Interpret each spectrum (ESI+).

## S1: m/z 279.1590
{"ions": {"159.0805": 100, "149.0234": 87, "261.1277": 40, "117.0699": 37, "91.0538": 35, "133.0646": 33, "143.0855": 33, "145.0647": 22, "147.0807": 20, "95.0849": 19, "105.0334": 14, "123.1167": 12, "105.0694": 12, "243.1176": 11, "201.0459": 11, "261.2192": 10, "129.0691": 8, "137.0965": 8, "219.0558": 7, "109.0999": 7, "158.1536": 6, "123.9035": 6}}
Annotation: Likely formula C16H22O4 ([M+H]+, ion C16H23O4+). (p = 0.97). RT 14.3 min.

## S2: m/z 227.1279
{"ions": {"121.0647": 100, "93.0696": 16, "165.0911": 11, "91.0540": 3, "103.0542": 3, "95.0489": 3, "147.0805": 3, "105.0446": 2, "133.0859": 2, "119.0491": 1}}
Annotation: Main product ions: 165.0911 C10H13O2+, 121.0647 C8H9O+, 93.0696 C7H9+. The ion is C12H19O4+. (p = 1.00). RT 14.4 min.

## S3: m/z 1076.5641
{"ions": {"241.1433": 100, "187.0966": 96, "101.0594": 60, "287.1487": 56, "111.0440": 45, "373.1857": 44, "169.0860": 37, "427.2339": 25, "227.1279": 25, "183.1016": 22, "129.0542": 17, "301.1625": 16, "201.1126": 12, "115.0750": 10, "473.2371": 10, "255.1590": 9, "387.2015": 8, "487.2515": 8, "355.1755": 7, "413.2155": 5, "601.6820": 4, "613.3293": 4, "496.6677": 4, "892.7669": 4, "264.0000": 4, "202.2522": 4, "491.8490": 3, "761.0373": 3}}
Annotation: Fragments: 241.1433 C13H21O4+, 187.0966 C9H15O4+, 101.0594 C5H9O2+. The ion is C52H86NO22+. (p = 0.90). RT 14.2 min.

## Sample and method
Organism or sample type: Homo sapiens
Instrument: LTQ Orbitrap Velos
Study design: Primary human lung fibroblasts were infected with recombinant MERS coronavirus (icMERS-CoV) or mock-infected, and cells were collected over a 0 to 48 h time course for lipidomics. The design compares infected with time-matched mock cells, with five replicates per condition.
Time: 12 h
Treatment: icMERS-CoV infection
Material: primary lung fibroblasts
Method: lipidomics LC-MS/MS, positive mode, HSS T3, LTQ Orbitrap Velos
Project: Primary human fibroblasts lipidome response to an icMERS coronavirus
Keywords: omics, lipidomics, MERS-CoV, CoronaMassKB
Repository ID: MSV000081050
